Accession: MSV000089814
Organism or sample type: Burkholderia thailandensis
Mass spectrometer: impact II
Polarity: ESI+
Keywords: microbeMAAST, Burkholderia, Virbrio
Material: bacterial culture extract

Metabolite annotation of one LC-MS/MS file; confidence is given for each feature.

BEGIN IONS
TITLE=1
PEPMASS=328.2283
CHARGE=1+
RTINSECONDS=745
328.2282 100 C21H30NO2+ precursor
173.0842 14
172.0767 11 C11H10NO+
198.0923 10 C13H12NO+
144.0818 5 C10H10N+
212.1080 5 C14H14NO+
174.0913 5 C11H12NO+
184.0768 5 C12H10NO+
186.0926 4 C12H12NO+
176.0716 4 C10H10NO2+
130.0661 3 C9H8N+
160.0767 3 C10H10NO+
226.1239 3 C15H16NO+
158.0611 3 C10H8NO+
END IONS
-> Level 4: C21H29NO2 | [M+H]+.

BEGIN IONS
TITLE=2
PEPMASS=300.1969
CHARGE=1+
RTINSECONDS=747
300.1970 100 C19H26NO2+ precursor
173.0843 38
176.0715 12 C10H10NO2+
172.0766 11 C11H10NO+
186.0922 11 C12H12NO+
198.0922 11 C13H12NO+
298.2162 9
144.0821 8 C10H10N+
174.0900 7
184.0764 6 C12H10NO+
212.1079 5 C14H14NO+
130.0667 5 C9H8N+
187.0990 4
226.1243 3 C15H16NO+
END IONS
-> Ion formula C19H26NO2+; adduct and structure open. Likely class: Quinolines and derivatives.

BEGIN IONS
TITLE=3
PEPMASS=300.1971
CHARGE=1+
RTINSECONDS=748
300.1968 100 C19H26NO2+ precursor
173.0845 27
172.0770 11 C11H10NO+
298.2171 11
176.0715 9 C10H10NO2+
198.0923 9 C13H12NO+
144.0811 8 C10H10N+
186.0923 8 C12H12NO+
174.0898 6
189.0801 6
212.1077 5 C14H14NO+
184.0767 4 C12H10NO+
187.0998 4
130.0653 4 C9H8N+
END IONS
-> C19H26NO2+; most likely C19H25NO2 as [M+H]+. No structure assigned. Likely class: Quinolines and derivatives.
Possible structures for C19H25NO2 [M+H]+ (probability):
- 1-hydroxy-3-methyl-2-[(E)-non-2-enyl]quinolin-4-one, CCCCCCC=CCc1c(C)c(=O)c2ccccc2n1O 48%
- other 52%

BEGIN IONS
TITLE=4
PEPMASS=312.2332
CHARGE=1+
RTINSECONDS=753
312.2332 100 C21H30NO+ precursor
173.0845 35
174.0891 6
186.0925 5 C12H12NO+
184.0771 4 C12H10NO+
198.0926 4 C13H12NO+
144.0816 3 C10H10N+
187.0984 2
172.0769 2 C11H10NO+
200.1080 2 C13H14NO+
199.0991 1
212.1085 1 C14H14NO+
145.0881 1
214.1232 1 C14H16NO+
END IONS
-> [M+H]+ of C21H29NO; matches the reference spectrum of C(C=CCc1[nH]c2ccccc2c(=O)c1C)CCCCCCC. Chain, branch and double-bond positions are not determined.

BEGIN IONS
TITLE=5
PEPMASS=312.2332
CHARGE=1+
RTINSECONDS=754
312.2332 100 C21H30NO+ precursor
173.0845 35
174.0888 6
186.0923 5 C12H12NO+
184.0766 4 C12H10NO+
198.0923 4 C13H12NO+
144.0816 3 C10H10N+
200.1079 2 C13H14NO+
187.0990 2
172.0766 2 C11H10NO+
199.0986 1
212.1081 1 C14H14NO+
214.1233 1 C14H16NO+
145.0879 1
END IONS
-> [M+H]+ of C21H29NO; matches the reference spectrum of CCCCCCCCC=CCc1[nH]c2ccccc2c(=O)c1C. The spectrum does not place double bonds or branches.

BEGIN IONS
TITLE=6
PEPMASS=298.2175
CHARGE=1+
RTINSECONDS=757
173.0845 100
298.2181 94 C20H28NO+ precursor
172.0762 71 C11H10NO+
198.0923 47 C13H12NO+
186.0922 38 C12H12NO+
184.0763 33 C12H10NO+
174.0896 30
130.0662 23 C9H8N+
212.1070 20 C14H14NO+
END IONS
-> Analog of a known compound (CCCCCCCCC=CCc1[nH]c2ccccc2c(=O)c1C); mass difference -14.0157, -CH2. 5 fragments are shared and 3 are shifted. Ion C20H28NO+, neutral C20H27NO. Probably one CH2 fewer (demethylated form or lower homolog); the site is not known. The link is tentative.

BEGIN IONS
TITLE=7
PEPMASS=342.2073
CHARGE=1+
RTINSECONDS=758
300.1969 100 C19H26NO2+
342.2081 46 C21H28NO3+ precursor
301.2008 21
173.0847 10
198.0933 8 C13H12NO+
172.0765 7 C11H10NO+
176.0715 4 C10H10NO2+
160.0766 4
95.0860 4
212.1076 4
144.0809 4
202.0869 4
END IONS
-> Ion formula C21H28NO3+; adduct and structure open. Likely class: Quinolines and derivatives.

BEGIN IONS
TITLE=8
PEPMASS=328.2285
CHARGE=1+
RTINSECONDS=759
328.2283 100 C21H30NO2+ precursor
173.0844 12
172.0773 11 C11H10NO+
198.0927 10 C13H12NO+
212.1082 5 C14H14NO+
144.0817 4 C10H10N+
176.0716 4 C10H10NO2+
174.0908 4 C11H12NO+
130.0662 4 C9H8N+
186.0926 4 C12H12NO+
160.0768 3 C10H10NO+
184.0764 3 C12H10NO+
226.1243 3 C15H16NO+
118.0660 2 C8H8N+
END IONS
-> C21H30NO2+; most likely C21H29NO2 as [M+H]+. No structure assigned. Likely class: Quinolines and derivatives.
Possible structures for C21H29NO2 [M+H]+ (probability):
- CCCCCCCCC=CCc1c(C)c(O)c2ccccc2[n+]1[O-] (in silico) 13%
- other 87%

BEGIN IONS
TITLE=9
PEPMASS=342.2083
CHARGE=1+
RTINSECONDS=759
300.1973 100 C19H26NO2+
342.2068 55 C21H28NO3+ precursor
301.2003 16
173.0842 9
198.0925 7 C13H12NO+
184.0766 6 C12H10NO+
172.0764 5 C11H10NO+
END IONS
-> Ion formula C21H28NO3+; adduct and structure open. Likely class: Quinolines and derivatives.

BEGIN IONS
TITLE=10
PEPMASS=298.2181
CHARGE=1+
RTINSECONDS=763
173.0843 100
298.2164 71 C20H28NO+ precursor
172.0766 58 C11H10NO+
198.0924 42 C13H12NO+
186.0924 38 C12H12NO+
130.0673 33
144.0820 32 C10H10N+
184.0754 24 C12H10NO+
160.0772 22 C10H10NO+
174.0914 21 C11H12NO+
212.1071 19 C14H14NO+
END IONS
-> C20H28NO+; most likely C20H27NO as [M+H]+. No structure assigned. Likely class: Quinolines and derivatives.
Possible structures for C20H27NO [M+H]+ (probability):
- 3-ethyl-2-non-1-enyl-1H-quinolin-4-one, CCCCCCCC=Cc1[nH]c2ccccc2c(=O)c1CC 11%
- 1,3-dimethyl-2-[(E)-non-2-enyl]quinolin-4-one, CCCCCCC=CCc1c(C)c(=O)c2ccccc2n1C 7%
- 2-dec-2-enyl-3-methyl-1H-quinolin-4-one, CCCCCCCC=CCc1[nH]c2ccccc2c(=O)c1C (in silico) 6%
- 2-[(E)-dec-1-enyl]-1-methylquinolin-4-one, CCCCCCCCC=Cc1cc(=O)c2ccccc2n1C 4%
- other 72%

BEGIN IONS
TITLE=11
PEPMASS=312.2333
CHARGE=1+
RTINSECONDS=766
312.2333 100 C21H30NO+ precursor
173.0846 47
174.0893 7
186.0926 7 C12H12NO+
184.0769 5 C12H10NO+
198.0926 5 C13H12NO+
144.0817 4 C10H10N+
172.0771 3 C11H10NO+
187.0988 3
200.1079 3 C13H14NO+
199.0990 2
212.1086 2 C14H14NO+
145.0890 1
214.1236 1 C14H16NO+
END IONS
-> [M+H]+ of C21H29NO; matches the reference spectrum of c1(=O)c(C)c(CC=CCCCCCCCC)[nH]c2ccccc12. Chain isomers are possible.

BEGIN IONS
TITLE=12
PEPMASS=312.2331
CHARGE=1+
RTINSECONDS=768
312.2332 100 C21H30NO+ precursor
173.0845 48
174.0892 8
186.0922 7 C12H12NO+
198.0921 6 C13H12NO+
184.0766 6 C12H10NO+
144.0817 4 C10H10N+
187.0994 3
200.1078 3 C13H14NO+
172.0767 2 C11H10NO+
212.1081 2 C14H14NO+
199.0993 2
145.0884 1
213.1143 1
END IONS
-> [M+H]+ of C21H29NO; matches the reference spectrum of CCCCCCCCC=CCc1[nH]c2ccccc2c(=O)c1C. Chain isomers are possible.

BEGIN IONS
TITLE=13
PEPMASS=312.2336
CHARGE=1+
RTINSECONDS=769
312.2331 100 C21H30NO+ precursor
173.0845 51
174.0892 8
186.0923 8 C12H12NO+
198.0924 6 C13H12NO+
184.0767 6 C12H10NO+
144.0819 4 C10H10N+
200.1080 3 C13H14NO+
187.0990 3
172.0765 3 C11H10NO+
199.0984 2
212.1075 2 C14H14NO+
145.0884 1
213.1144 1
END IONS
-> C21H29NO, [M+H]+, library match (level 2). SMILES CCCCCCCCC=CCc1[nH]c2ccccc2c(=O)c1C Chain, branch and double-bond positions are not determined.

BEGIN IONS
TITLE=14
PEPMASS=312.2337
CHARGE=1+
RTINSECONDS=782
312.2332 100 C21H30NO+ precursor
173.0844 57
174.0891 9
186.0921 8 C12H12NO+
184.0766 6 C12H10NO+
198.0925 6 C13H12NO+
144.0817 5 C10H10N+
187.0991 3
172.0764 3 C11H10NO+
200.1072 3 C13H14NO+
212.1074 2 C14H14NO+
199.0986 2
185.0829 1
145.0878 1
END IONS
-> [M+H]+ of C21H29NO; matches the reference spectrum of CCCCCCCCC=CCc1[nH]c2ccccc2c(=O)c1C. Branching and double-bond position are not determined by this spectrum.

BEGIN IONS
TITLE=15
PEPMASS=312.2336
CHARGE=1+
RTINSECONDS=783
312.2333 100 C21H30NO+ precursor
173.0846 58
186.0926 9 C12H12NO+
174.0892 8
184.0774 6 C12H10NO+
198.0919 5 C13H12NO+
144.0820 5 C10H10N+
187.0992 4
200.1082 3 C13H14NO+
199.0993 3
172.0777 2 C11H10NO+
212.1085 2 C14H14NO+
145.0879 1
END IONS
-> C21H29NO, [M+H]+, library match (level 2). SMILES CCCCCCCCC=CCc1[nH]c2ccccc2c(=O)c1C The spectrum does not place double bonds or branches.

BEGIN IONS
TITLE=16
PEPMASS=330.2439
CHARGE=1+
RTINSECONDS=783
330.2434 100 C21H32NO2+ precursor
173.0844 48
186.0929 9 C12H12NO+
176.0720 9 C10H10NO2+
200.1077 9 C13H14NO+
174.0877 7
328.2272 6
149.0716 5
172.0771 4 C11H10NO+
144.0818 3 C10H10N+
187.0996 3
130.0661 3 C9H8N+
312.2334 3 C21H30NO+
121.0764 3
END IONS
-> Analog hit: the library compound | CCCCCCCCCc1c(C)c(O)c2ccccc2[n+]1[O-] | [M+H]+ | delta +28.0313 | +C2H4. (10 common, 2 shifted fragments) That gives C21H31NO2 ([M+H]+). Treat the relationship as a lead only.

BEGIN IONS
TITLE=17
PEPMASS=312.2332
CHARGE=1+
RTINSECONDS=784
312.2329 100 C21H30NO+ precursor
173.0841 57
174.0890 10
186.0924 8 C12H12NO+
144.0815 7 C10H10N+
198.0927 6 C13H12NO+
184.0765 6 C12H10NO+
200.1075 4 C13H14NO+
187.0999 4
172.0764 3 C11H10NO+
199.0985 3
212.1074 2 C14H14NO+
145.0879 1
185.0822 1
END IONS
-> Level 2: C21H29NO | [M+H]+ | CCCCCCCCC=CCc1[nH]c2ccccc2c(=O)c1C Chain, branch and double-bond positions are not determined.

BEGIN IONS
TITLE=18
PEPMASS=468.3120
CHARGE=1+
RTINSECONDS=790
150.0561 100 C8H8NO2+
450.3008 30 C29H40NO3+
432.2912 27 C29H38NO2+
134.0612 16 C8H8NO+
451.3062 12
433.2938 9
81.0705 9 C6H9+
151.0587 8
468.3112 8 C29H42NO4+ precursor
106.0664 7 C7H8N+
190.0884 6 C11H12NO2+
135.1186 6 C10H15+
85.0659 6 C5H9O+
93.0702 5 C7H9+
END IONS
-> C29H42NO4+; most likely C29H41NO4 as [M+H]+. No structure assigned. Likely class: Prenol lipids.
Possible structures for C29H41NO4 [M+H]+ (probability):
- Xanthomonic acid, CC(=CCCC(C)=CCc1cc(C(=O)O)ccc1N)CCC=C(C)CCC=C(C)CCC(=O)O 48%
- other 52%

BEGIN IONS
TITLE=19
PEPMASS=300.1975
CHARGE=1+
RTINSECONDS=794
300.1970 100 C19H26NO2+ precursor
173.0843 20
172.0768 12 C11H10NO+
144.0818 9 C10H10N+
198.0927 7 C13H12NO+
212.1069 4 C14H14NO+
118.0652 4 C8H8N+
END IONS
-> C19H26NO2+; most likely C19H25NO2 as [M+H]+. No structure assigned. Likely class: Quinolines and derivatives.
Possible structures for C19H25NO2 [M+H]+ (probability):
- 1-hydroxy-3-methyl-2-[(E)-non-2-enyl]quinolin-4-one, CCCCCCC=CCc1c(C)c(=O)c2ccccc2n1O 30%
- 2-[(E)-1-hydroxynon-2-enyl]-3-methyl-1H-quinolin-4-one, CCCCCCC=CC(O)c1[nH]c2ccccc2c(=O)c1C 7%
- Cc1c(CC=CCCCCCCO)[nH]c2ccccc2c1=O (in silico) 4%
- other 59%

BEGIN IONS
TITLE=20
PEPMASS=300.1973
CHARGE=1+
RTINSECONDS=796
300.1975 100 C19H26NO2+ precursor
173.0848 19
172.0765 10 C11H10NO+
144.0813 8 C10H10N+
198.0917 8 C13H12NO+
298.2188 7
184.0784 7
186.0927 6 C12H12NO+
212.1086 5 C14H14NO+
281.2479 5
174.0921 5 C11H12NO+
END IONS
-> C19H26NO2+; most likely C19H25NO2 as [M+H]+. No structure assigned. Likely class: Quinolines and derivatives.
Possible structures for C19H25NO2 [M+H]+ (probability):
- 1-hydroxy-3-methyl-2-[(E)-non-2-enyl]quinolin-4-one, CCCCCCC=CCc1c(C)c(=O)c2ccccc2n1O 34%
- other 66%

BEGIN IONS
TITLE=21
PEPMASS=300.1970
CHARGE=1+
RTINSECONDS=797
300.1971 100 C19H26NO2+ precursor
173.0853 20
172.0761 15 C11H10NO+
198.0921 13 C13H12NO+
186.0925 8 C12H12NO+
184.0781 6
144.0813 6 C10H10N+
298.2188 6
174.0907 5
176.0705 5 C10H10NO2+
212.1076 4 C14H14NO+
END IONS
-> C19H26NO2+; most likely C19H25NO2 as [M+H]+. No structure assigned. Likely class: Quinolines and derivatives.
Possible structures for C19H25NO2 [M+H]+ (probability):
- 1-hydroxy-3-methyl-2-[(E)-non-2-enyl]quinolin-4-one, CCCCCCC=CCc1c(C)c(=O)c2ccccc2n1O 34%
- other 66%

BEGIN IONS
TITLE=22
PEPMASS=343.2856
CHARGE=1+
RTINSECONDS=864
251.2379 100 C17H31O+
233.2275 49 C17H29+
325.2753 47 C20H37O3+
95.0857 41 C7H11+
135.1178 32 C10H15+
121.1020 31 C9H13+
139.0030 30
81.0703 27 C6H9+
157.0145 24
97.1018 23 C7H13+
107.0865 22 C8H11+
83.0861 21 C6H11+
252.2412 19
109.1020 17 C8H13+
END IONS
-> Lipid MG 17:1 (C20H38O4, [M+H]+); chains and positions are not fixed.

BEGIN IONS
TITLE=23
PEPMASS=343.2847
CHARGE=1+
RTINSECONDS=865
251.2382 100 C17H31O+
325.2740 44 C20H37O3+
233.2274 42 C17H29+
95.0859 32 C7H11+
135.1176 31 C10H15+
121.1024 24 C9H13+
139.0035 23
81.0704 18 C6H9+
109.1022 18 C8H13+
252.2418 18
97.1017 17 C7H13+
83.0863 17 C6H11+
157.0141 13
149.1342 11 C11H17+
END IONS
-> Lipid MG 17:1 (C20H38O4, [M+H]+); chains and positions are not fixed.

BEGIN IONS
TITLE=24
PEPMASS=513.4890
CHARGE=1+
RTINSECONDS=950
239.2376 100 C16H31O+
257.2473 80 C16H33O2+
95.0860 18 C7H11+
240.2404 13
258.2513 13
275.2585 11 C16H35O3+
85.1013 10 C6H13+
83.0858 9 C6H11+
109.1017 8 C8H13+
123.1183 6 C9H15+
71.0857 5 C5H11+
137.1327 5 C10H17+
300.1983 5
103.0763 4 C5H11O2+
END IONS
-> Ion formula C32H65O4+; adduct and structure open. Likely class: Fatty Acyls.

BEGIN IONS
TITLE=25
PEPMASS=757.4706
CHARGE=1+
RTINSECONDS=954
757.4698 100 C38H70NaO13+ precursor
315.1055 42 C12H20NaO8+
465.3566 27
267.1941 9 C14H28NaO3+
466.3599 6
316.1093 6
333.1160 6
559.3088 6 C26H48NaO11+
611.4130 5 C32H60NaO9+
612.4114 3
413.2518 3
169.0477 3 C6H10NaO4+
239.1629 2 C12H24NaO3+
END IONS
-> C38H70NaO13+; most likely C38H70O13 as [M+Na]+. No structure assigned. Likely class: Fatty Acyls.
Possible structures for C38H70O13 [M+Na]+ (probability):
- CCCCCCCCCCCC(CC(=O)OC(CCCCCCCCC)CC(=O)O)OC1OC(C)C(O)C(O)C1OC1OC(C)C(O)C(O)C1O (in silico) 21%
- other 79%

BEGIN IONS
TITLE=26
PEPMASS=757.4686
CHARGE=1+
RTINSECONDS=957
757.4691 100 C38H70NaO13+ precursor
315.1059 46 C12H20NaO8+
465.3547 26 C26H50NaO5+
267.1926 10 C14H28NaO3+
466.3590 7
611.4133 7 C32H60NaO9+
333.1156 6
316.1099 5
559.3090 4
169.0482 3 C6H10NaO4+
413.2494 2
239.1627 2 C12H24NaO3+
END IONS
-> C38H70NaO13+; most likely C38H70O13 as [M+Na]+. No structure assigned. Likely class: Fatty Acyls.
Possible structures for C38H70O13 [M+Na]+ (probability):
- CCCCCCCCCCCC(CC(=O)OC(CCCCCCCCC)CC(=O)O)OC1OC(C)C(O)C(O)C1OC1OC(C)C(O)C(O)C1O (in silico) 21%
- other 79%

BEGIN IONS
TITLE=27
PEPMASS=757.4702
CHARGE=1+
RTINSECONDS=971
757.4691 100 C38H70NaO13+ precursor
315.1056 41 C12H20NaO8+
465.3552 24 C26H50NaO5+
559.3107 6
267.1924 6 C14H28NaO3+
333.1174 6
466.3584 6
611.4145 6 C32H60NaO9+
169.0477 5 C6H10NaO4+
316.1097 3
END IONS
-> C38H70NaO13+; most likely C38H70O13 as [M+Na]+. No structure assigned. Likely class: Fatty Acyls.
Possible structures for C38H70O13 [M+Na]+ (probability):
- CCCCCCCCCCCC(CC(=O)OC(CCCCCCCCC)CC(=O)O)OC1OC(C)C(O)C(O)C1OC1OC(C)C(O)C(O)C1O (in silico) 21%
- other 79%

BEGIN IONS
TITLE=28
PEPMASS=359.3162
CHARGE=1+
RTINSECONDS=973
341.3055 100 C21H41O3+
267.2687 94 C18H35O+
95.0859 42 C7H11+
85.1016 24 C6H13+
109.1015 22 C8H13+
97.1017 21 C7H13+
342.3092 21
81.0702 19 C6H9+
268.2722 18
71.0860 14 C5H11+
123.1176 13 C9H15+
83.0858 13 C6H11+
111.1176 11 C8H15+
285.2796 11 C18H37O2+
END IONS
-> Tentative: MG 18:0 (C21H42O4, [M+H]+). The spectrum gives chain length, not branching or attachment site. Class: monoacylglycerol.

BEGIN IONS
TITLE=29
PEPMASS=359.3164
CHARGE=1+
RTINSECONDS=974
341.3054 100 C21H41O3+
267.2689 96 C18H35O+
95.0858 53 C7H11+
85.1015 27 C6H13+
109.1013 25 C8H13+
97.1015 23 C7H13+
342.3092 22
81.0704 21 C6H9+
268.2725 20
71.0855 16 C5H11+
123.1172 15 C9H15+
83.0858 13 C6H11+
285.2807 12 C18H37O2+
111.1175 11 C8H15+
END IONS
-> [M+H]+ of C21H42O4. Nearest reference: MG 18:0; the fit is partial. Compound class: monoacylglycerol.

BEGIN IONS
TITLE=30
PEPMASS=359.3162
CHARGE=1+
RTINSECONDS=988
341.3055 100 C21H41O3+
267.2687 98 C18H35O+
95.0859 41 C7H11+
109.1018 32 C8H13+
342.3083 27
97.1017 20 C7H13+
85.1014 20 C6H13+
268.2715 20
81.0701 18 C6H9+
123.1183 17 C9H15+
285.2789 13 C18H37O2+
83.0860 13 C6H11+
71.0857 12 C5H11+
111.1172 12 C8H15+
END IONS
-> C21H42O4, [M+H]+: MG 18:0 or an isomer (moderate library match). Branching and the place of the chain on the backbone are not determined. Class: monoacylglycerol.

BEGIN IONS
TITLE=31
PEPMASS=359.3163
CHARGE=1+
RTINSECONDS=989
341.3054 100 C21H41O3+
267.2691 82 C18H35O+
95.0860 49 C7H11+
109.1015 31 C8H13+
85.1016 30 C6H13+
97.1020 27 C7H13+
81.0702 24 C6H9+
342.3087 23
71.0854 17 C5H11+
268.2724 16
83.0861 15 C6H11+
123.1172 13 C9H15+
249.2591 12 C18H33+
111.1175 11 C8H15+
END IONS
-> Tentative: MG 18:0 (C21H42O4, [M+H]+). (monoacylglycerol)

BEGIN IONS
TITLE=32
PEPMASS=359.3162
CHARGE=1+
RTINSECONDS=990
341.3057 100 C21H41O3+
267.2688 87 C18H35O+
95.0858 34 C7H11+
109.1021 21 C8H13+
342.3074 21
85.1014 20 C6H13+
97.1019 18 C7H13+
268.2720 17
81.0704 17 C6H9+
123.1166 17 C9H15+
71.0860 15 C5H11+
285.2808 14 C18H37O2+
111.1172 13 C8H15+
137.1327 11 C10H17+
END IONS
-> Level 3: C21H42O4 | [M+H]+ | MG 18:0 or isomer. Belongs to monoacylglycerol.

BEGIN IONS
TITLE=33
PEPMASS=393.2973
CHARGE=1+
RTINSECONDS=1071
149.0236 100 C8H5O3+
393.2980 44 C24H41O4+ precursor
150.0264 13
167.0345 11 C8H7O4+
113.1336 3
END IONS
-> Ion formula C24H41O4+; adduct and structure open. May be an in-source fragment.
